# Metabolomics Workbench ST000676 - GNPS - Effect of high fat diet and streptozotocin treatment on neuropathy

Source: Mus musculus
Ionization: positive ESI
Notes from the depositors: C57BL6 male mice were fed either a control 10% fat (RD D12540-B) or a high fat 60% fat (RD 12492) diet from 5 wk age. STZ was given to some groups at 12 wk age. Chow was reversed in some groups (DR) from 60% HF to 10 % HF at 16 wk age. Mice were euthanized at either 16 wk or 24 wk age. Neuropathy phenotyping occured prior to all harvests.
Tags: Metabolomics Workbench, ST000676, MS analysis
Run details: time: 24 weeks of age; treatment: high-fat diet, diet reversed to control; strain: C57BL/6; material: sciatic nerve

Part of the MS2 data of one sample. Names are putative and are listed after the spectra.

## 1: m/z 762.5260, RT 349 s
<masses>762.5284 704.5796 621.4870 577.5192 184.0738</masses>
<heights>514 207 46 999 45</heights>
<annotation>"C40H77NO10P+ precursor" "" "C34H70O7P+ loss of C6H7NO3" "C37H69O4+ loss of C3H8NO6P" ""</annotation>
## 2: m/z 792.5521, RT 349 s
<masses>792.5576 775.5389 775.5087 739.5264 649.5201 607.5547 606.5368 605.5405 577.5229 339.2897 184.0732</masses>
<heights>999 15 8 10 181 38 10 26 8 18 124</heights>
<annotation>"C45H79NO8P+ precursor" "" "" "C42H76O8P+ loss of C3H3N" "" "" "" "" "" "C21H39O3+" "C5H15NO4P+"</annotation>
## 3: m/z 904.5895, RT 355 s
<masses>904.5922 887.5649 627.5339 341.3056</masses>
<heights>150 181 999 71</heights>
<annotation>"C47H87NO13P+ precursor" "C47H84O13P+ loss of NH3" "C41H71O4+" "C21H41O3+"</annotation>
## 4: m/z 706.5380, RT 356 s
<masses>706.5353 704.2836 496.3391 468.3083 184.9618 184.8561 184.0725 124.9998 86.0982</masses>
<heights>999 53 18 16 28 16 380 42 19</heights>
<annotation>"C38H77NO8P+ precursor" "" "C24H51NO7P+" "C22H47NO7P+" "" "" "C5H15NO4P+" "C2H6O4P+" ""</annotation>
## 5: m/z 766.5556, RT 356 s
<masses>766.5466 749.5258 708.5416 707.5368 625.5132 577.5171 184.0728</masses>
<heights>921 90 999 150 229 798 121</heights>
<annotation>"" "" "" "" "C34H74O7P+ loss of C6H7NO3" "C37H69O4+ loss of C3H12NO6P" ""</annotation>
## 6: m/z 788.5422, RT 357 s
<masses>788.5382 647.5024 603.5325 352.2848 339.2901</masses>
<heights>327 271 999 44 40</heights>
<annotation>"C42H79NO10P+ precursor" "C36H72O7P+ loss of C6H7NO3" "C39H71O4+ loss of C3H8NO6P" "C21H38NO3+" "C21H39O3+"</annotation>
## 7: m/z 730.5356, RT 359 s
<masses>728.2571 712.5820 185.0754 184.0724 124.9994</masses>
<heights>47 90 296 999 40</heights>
<annotation>"" "" "" "C5H15NO4P+" "C2H6O4P+"</annotation>
## 8: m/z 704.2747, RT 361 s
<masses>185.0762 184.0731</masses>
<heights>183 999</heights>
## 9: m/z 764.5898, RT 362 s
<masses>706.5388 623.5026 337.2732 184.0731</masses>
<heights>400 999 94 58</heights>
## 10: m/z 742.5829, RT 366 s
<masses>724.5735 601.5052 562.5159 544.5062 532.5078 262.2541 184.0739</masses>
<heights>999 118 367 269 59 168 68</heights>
<annotation>"C42H78NO8+ loss of H2O" "C35H69O7+ loss of C7H11NO2" "C36H68NO3+ loss of C6H12O6" "" "C35H66NO2+" "C18H32N+" ""</annotation>
## 11: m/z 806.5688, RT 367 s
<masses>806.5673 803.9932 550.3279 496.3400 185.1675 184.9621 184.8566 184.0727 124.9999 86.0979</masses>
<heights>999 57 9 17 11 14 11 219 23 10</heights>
<annotation>"C46H81NO8P+ precursor" "" "C30H49NO6P+" "" "" "" "" "C5H15NO4P+" "C2H6O4P+" ""</annotation>
## 12: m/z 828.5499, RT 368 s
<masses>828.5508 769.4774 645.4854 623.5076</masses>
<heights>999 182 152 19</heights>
<annotation>"C46H80NNaO8P+ precursor" "C43H71NaO8P+ loss of C3H9N" "" ""</annotation>
## 13: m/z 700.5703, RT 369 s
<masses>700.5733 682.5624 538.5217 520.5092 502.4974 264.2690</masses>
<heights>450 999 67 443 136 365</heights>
<annotation>"C40H78NO8+ precursor" "C40H76NO7+ loss of H2O" "C34H68NO3+ loss of C6H10O5" "C34H66NO2+ loss of C6H12O6" "C34H64NO+ loss of C6H14O7" "C18H34N+"</annotation>
## 14: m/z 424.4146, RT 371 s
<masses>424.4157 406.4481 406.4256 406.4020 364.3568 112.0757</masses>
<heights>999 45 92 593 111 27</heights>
<annotation>"C27H54NO2+ precursor" "" "" "C27H52NO+ loss of H2O" "C24H46NO+ loss of C3H8O" "C6H10NO+"</annotation>
## 15: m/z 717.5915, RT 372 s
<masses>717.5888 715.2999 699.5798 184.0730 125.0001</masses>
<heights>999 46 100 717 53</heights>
<annotation>"C40H82N2O6P+ precursor" "" "C40H80N2O5P+ loss of H2O" "C5H15NO4P+" "C2H6O4P+"</annotation>
## 16: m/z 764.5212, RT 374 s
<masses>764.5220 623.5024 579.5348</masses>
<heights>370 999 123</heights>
<annotation>"C43H75NO8P+ precursor" "C41H67O4+ loss of C2H8NO4P" "C37H71O4+ loss of C6H4NO4P"</annotation>
## 17: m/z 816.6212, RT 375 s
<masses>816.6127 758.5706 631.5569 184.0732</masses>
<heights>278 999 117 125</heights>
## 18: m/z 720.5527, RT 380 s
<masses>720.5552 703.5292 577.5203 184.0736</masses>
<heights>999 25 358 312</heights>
<annotation>"C39H79NO8P+ precursor" "C39H76O8P+ loss of NH3" "C37H69O4+ loss of C2H10NO4P" "C5H15NO4P+"</annotation>

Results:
1 (762.5260): Level 3: PS 34:1 | C40H76NO10P | [M+H]+.
2 (792.5521): Formula only (level 4): ion C45H79NO8P+; adduct uncertain.
3 (904.5895): Ion C47H87NO13P+, likely [M+NH4]+ of C47H83O13P; structure open.
4 (706.5380): [M+H]+ of PC 30:0, C38H76NO8P (rule-based lipid annotation). Only the total of carbons and double bonds is known.
5 (766.5556): Level 3: PG 34:1 | C40H77O10P | [M+NH4]+.
6 (788.5422): Fragments are those of a phosphatidylserine. Mass fits PS 36:2, C42H78NO10P, as [M+H]+.
7 (730.5356): Level 3: PC 32:2 | C40H76NO8P | [M+H]+. Only the total of carbons and double bonds is known.
8 (704.2747): Unknown.
9 (764.5898): Not annotated.
10 (742.5829): Ion C42H80NO9+, likely [M+H]+ of C42H79NO9; structure open. Class: Sphingolipids. (p = 0.98)
11 (806.5688): Lipid: PC 38:6 (C46H80NO8P, [M+H]+).
12 (828.5499): Ion C46H80NNaO8P+, likely [M+Na]+ of C46H80NO8P; structure open. (p = 0.92)
13 (700.5703): Lipid: HexCer 18:1;O2/16:0 (C40H77NO8, [M+H]+).
14 (424.4146): The ion is C27H54NO2+.
Candidates, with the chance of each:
  0.08 CCCCCCCCCCCCCCCCCCCCC(O)C(=O)N1CCCCC1 as [M+H]+ (in silico)
  0.03 (4-ethyl-2-henicosyl-5H-1,3-oxazol-4-yl)methanol, CCCCCCCCCCCCCCCCCCCCCC1=NC(CC)(CO)CO1 as [M+H]+
  0.03 C=CC[N+](CCCCCCCCC=CCCCCCCCC)(CC(C)O)CC(C)O as [M]+
  0.86 none of these
15 (717.5915): [M+H]+ of SM 35:1;O2, C40H81N2O6P (rule-based lipid annotation). Only the total of carbons and double bonds is known.
16 (764.5212): [M+H]+ of PE 38:6, C43H74NO8P (rule-based lipid annotation). Only the total of carbons and double bonds is known.
17 (816.6212): Not annotated.
18 (720.5527): Lipid: PC 31:0 (C39H78NO8P, [M+H]+). Sum composition; the individual chains are not resolved.
